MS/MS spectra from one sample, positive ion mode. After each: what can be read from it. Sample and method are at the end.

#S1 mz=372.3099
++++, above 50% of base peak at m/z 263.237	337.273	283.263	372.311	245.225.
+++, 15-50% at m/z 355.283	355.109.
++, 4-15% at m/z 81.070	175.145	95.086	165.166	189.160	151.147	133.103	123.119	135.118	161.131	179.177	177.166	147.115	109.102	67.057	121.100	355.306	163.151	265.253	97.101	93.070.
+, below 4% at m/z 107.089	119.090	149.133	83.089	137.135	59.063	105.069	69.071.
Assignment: [M+NH4]+ of MG 18:2, C21H38O4. (p = 0.96). Elutes at 2.3 min.
Fragment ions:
m/z 81.070 C6H9+
m/z 93.070 C7H9+
m/z 97.101 C7H13+
m/z 109.102 C8H13+
m/z 121.100 C9H13+
m/z 151.147 C11H19+
m/z 245.225 C18H29+ (C3H13NO4 lost)
m/z 263.237 C18H31O+ (C3H11NO3 lost)
m/z 265.253 C18H33O+ (C3H9NO3 lost)
m/z 283.263 C18H35O2+ (C3H7NO2 lost)
m/z 337.273 C21H37O3+ (H2O + NH3 lost)
m/z 355.283 C21H39O4+ (NH3 lost)
m/z 372.311 precursor

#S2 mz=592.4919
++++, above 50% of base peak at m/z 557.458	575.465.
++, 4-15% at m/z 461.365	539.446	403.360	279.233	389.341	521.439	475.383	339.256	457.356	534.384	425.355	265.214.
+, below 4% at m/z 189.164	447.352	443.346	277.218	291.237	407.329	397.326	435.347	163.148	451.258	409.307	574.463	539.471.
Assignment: Likely formula C36H62O5 ([M+NH4]+, ion C36H66NO5+). (p = 0.91). Elutes at 2.4 min.
Fragment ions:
m/z 279.233 C18H31O2+
m/z 389.341 C26H45O2+
m/z 539.446 C36H59O3+ (2 H2O + NH3 lost)
m/z 557.458 C36H61O4+ (H2O + NH3 lost)
m/z 575.465 C36H63O5+ (NH3 lost)

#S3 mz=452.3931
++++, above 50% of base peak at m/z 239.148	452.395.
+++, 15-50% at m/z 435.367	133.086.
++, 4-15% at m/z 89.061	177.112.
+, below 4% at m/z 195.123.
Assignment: Likely formula C24H50O6 ([M+NH4]+, ion C24H54NO6+). Class: Organooxygen compounds. (p = 0.98). Elutes at 2.5 min.
Ranked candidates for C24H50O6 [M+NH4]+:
CCCCCCCCCCCCCCOCCOCCOCCOCCOCCO (43%)
CCCCCCCCCCCCC(C)OCCOCCOCCOCCOCCO (in silico) (5%)
other (52%)
Fragment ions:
m/z 239.148 C10H23O6+
m/z 435.367 C24H51O6+ (NH3 lost)
m/z 452.395 precursor

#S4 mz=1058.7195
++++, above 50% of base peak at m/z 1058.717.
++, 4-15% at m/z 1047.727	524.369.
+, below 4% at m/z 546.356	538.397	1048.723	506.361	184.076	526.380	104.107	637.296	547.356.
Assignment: No confident match or formula. Elutes at 2.5 min.

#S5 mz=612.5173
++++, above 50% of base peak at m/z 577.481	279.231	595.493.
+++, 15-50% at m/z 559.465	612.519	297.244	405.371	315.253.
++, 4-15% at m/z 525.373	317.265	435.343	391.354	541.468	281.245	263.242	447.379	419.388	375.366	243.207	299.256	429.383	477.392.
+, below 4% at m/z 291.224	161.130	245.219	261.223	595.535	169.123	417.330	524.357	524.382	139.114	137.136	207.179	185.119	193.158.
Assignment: The ion is C36H70NO6+. (p = 0.95). Elutes at 2.6 min.
Fragment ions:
m/z 279.231 C18H31O2+
m/z 297.244 C21H31N+•
m/z 315.253 C18H35O4+
m/z 405.371 C27H49O2+
m/z 419.388 C28H51O2+ (C8H19NO4 lost)
m/z 577.481 C36H65O5+ (H2O + NH3 lost)
m/z 595.493 C36H67O6+ (NH3 lost)
m/z 612.519 precursor

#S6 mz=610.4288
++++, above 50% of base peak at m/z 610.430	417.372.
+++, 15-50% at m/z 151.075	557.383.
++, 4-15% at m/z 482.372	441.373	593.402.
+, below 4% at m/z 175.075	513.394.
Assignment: Likely formula C34H56O8 ([M+NH4]+, ion C34H60NO8+). Class: Prenol lipids. (p = 1.00). Elutes at 3.0 min.
Ranked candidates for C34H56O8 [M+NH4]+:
Cc1c(OC2OC(C(=O)O)C(O)C(O)C2O)cc2c(c1C)OC(C)(CCCC(C)CCCC(C)CCCC(C)C)CC2 (in silico) (19%)
other (81%)
Fragment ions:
m/z 151.075 C9H11O2+
m/z 175.075 C11H11O2+
m/z 417.372 C28H49O2+ (C6H11NO6 lost)
m/z 441.373 C30H49O2+ (C4H11NO6 lost)
m/z 557.383 C34H53O6+ (2 H2O + NH3 lost)
m/z 593.402 C34H57O8+ (NH3 lost)
m/z 610.430 precursor

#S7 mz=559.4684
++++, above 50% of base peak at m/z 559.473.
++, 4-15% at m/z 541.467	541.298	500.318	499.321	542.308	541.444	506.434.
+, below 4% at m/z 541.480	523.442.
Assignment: Unknown. Elutes at 3.0 min.

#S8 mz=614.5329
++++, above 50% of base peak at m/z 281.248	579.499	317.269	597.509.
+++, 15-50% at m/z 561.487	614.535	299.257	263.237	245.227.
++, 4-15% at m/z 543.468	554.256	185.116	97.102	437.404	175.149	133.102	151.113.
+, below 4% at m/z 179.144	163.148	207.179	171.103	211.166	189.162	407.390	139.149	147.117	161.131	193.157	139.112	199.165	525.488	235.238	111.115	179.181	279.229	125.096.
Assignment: Likely formula C36H68O6 ([M+NH4]+, ion C36H72NO6+). (p = 0.90). Elutes at 3.0 min.
Fragment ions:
m/z 97.102 C7H13+
m/z 133.102 C10H13+
m/z 245.227 C18H29+
m/z 263.237 C18H31O+
m/z 281.248 C18H33O2+
m/z 299.257 C18H35O3+
m/z 317.269 C18H37O4+
m/z 561.487 C36H65O4+ (2 H2O + NH3 lost)
m/z 579.499 C36H67O5+ (H2O + NH3 lost)
m/z 597.509 C36H69O6+ (NH3 lost)
m/z 614.535 precursor

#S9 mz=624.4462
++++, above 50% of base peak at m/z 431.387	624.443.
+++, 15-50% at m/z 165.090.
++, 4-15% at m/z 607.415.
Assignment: Likely formula C35H58O8 ([M+NH4]+, ion C35H62NO8+). Class: Prenol lipids. (p = 1.00). Elutes at 3.1 min.
Ranked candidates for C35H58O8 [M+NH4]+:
Cc1c(C)c2c(c(C)c1OC1OC(C(=O)O)C(O)C(O)C1O)CCC(C)(CCCC(C)CCCC(C)CCCC(C)C)O2 (in silico) (23%)
other (77%)
Fragment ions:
m/z 165.090 C10H13O2+
m/z 431.387 C29H51O2+ (C6H11NO6 lost)
m/z 624.443 precursor

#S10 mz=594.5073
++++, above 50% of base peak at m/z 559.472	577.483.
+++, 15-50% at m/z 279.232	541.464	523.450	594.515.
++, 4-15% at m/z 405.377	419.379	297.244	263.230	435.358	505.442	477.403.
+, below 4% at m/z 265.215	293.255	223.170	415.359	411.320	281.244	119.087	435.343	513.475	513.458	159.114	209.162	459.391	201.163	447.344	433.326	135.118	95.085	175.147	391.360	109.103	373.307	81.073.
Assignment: Likely formula C36H64O5 ([M+NH4]+, ion C36H68NO5+). (p = 0.85). Elutes at 3.5 min.
Fragment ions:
m/z 279.232 C18H31O2+
m/z 297.244 C18H33O3+
m/z 505.442 C36H57O+ (H11NO4 lost)
m/z 523.450 C36H59O2+ (H9NO3 lost)
m/z 541.464 C36H61O3+ (2 H2O + NH3 lost)
m/z 559.472 C36H63O4+ (H2O + NH3 lost)
m/z 577.483 C36H65O5+ (NH3 lost)
m/z 594.515 precursor

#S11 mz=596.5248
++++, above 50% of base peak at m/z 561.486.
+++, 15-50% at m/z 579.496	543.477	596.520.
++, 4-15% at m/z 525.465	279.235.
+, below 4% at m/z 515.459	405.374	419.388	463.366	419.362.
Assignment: Tentative composition C36H70NO5+. (p = 0.76). Elutes at 3.5 min.
Fragment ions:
m/z 525.465 C36H61O2+ (H9NO3 lost)
m/z 543.477 C36H63O3+ (2 H2O + NH3 lost)
m/z 561.486 C36H65O4+ (H2O + NH3 lost)
m/z 579.496 C36H67O5+ (NH3 lost)
m/z 596.520 precursor

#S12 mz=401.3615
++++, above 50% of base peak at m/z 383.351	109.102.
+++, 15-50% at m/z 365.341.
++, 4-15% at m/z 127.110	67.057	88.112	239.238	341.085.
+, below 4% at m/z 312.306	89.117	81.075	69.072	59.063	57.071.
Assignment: Likely formula C24H48O4 ([M+H]+, ion C24H49O4+). Class: Fatty Acyls. (p = 1.00). Elutes at 3.6 min.
Fragment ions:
m/z 109.102 C8H13+
m/z 239.238 C16H31O+ (C8H18O3 lost)
m/z 365.341 C24H45O2+ (2 H2O lost)
m/z 383.351 C24H47O3+ (H2O lost)

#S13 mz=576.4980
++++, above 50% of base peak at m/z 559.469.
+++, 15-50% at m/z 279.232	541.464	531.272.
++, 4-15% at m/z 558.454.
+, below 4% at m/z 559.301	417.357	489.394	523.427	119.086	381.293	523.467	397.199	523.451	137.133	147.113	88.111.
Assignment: Likely formula C36H62O4 ([M+NH4]+, ion C36H66NO4+). (p = 0.94). Elutes at 3.7 min.
Fragment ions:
m/z 279.232 C18H31O2+
m/z 541.464 C36H61O3+ (H2O + NH3 lost)
m/z 559.469 C36H63O4+ (NH3 lost)

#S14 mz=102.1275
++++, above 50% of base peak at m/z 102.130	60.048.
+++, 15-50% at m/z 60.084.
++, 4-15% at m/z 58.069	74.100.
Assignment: Unassigned. Elutes at 3.7 min.

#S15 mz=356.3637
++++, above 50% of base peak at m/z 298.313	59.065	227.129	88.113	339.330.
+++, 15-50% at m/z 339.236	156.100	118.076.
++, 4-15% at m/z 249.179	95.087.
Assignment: Unassigned. Elutes at 3.7 min.

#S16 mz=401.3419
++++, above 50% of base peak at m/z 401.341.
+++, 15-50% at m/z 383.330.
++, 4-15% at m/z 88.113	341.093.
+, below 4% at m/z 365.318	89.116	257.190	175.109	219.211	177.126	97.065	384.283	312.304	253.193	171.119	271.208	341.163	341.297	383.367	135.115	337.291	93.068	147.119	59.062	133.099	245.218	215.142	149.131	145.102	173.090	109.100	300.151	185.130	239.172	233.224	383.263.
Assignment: The ion is C27H45O2+. Class: Steroids and steroid derivatives. (p = 0.97). Elutes at 3.8 min.
Ranked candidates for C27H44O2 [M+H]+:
alfacalcidol, C=C1C(=CC=C2CCCC3(C)C2CCC3C(C)CCCC(C)C)CC(O)CC1O (27%)
CC(C)CCCC(C)C1CCC2C3CC4=C5CC(O)CC(O4)C5(C)C3CCC12C (5%)
7-Oxocholesterol, CC(C)CCCC(C)C1CCC2C3C(=O)C=C4CC(O)CCC4(C)C3CCC12C (5%)
other (63%)
Fragment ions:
m/z 97.065 C6H9O+
m/z 145.102 C11H13+
m/z 149.131 C11H17+
m/z 219.211 C16H27+ (C11H18O2 lost)
m/z 257.190 C18H25O+ (C9H20O lost)
m/z 337.291 C25H37+ (C2H8O2 lost)
m/z 365.318 C27H41+ (2 H2O lost)
m/z 383.330 C27H43O+ (H2O lost)
m/z 401.341 precursor

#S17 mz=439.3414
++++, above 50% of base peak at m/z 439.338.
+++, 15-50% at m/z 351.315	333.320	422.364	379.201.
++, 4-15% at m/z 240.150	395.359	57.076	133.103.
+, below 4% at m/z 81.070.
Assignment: No annotation. Elutes at 4.0 min.

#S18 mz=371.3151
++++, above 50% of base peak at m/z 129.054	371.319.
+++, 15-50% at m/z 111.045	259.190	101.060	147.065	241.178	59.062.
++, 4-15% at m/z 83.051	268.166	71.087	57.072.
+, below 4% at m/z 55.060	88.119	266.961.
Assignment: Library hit: Di(2-ethylhexyl) adipate; C22H42O4; [M+H]+; CCCCC(CC)COC(=O)CCCCC(=O)OCC(CC)CCCC. (Lipids and lipid-like molecules / Fatty Acyls). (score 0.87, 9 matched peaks). Elutes at 4.2 min.
Fragment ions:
m/z 101.060 C5H9O2+
m/z 111.045 C6H7O2+
m/z 129.054 C6H9O3+
m/z 147.065 C6H11O4+
m/z 259.190 C14H27O4+ (C8H16 lost)
m/z 371.319 precursor

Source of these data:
Run type: pooled QC
Method: positive mode
Title: Metabolomics Workbench ST000674 - GNPS - Bmal1-ethanol based diet and liver injury
MassIVE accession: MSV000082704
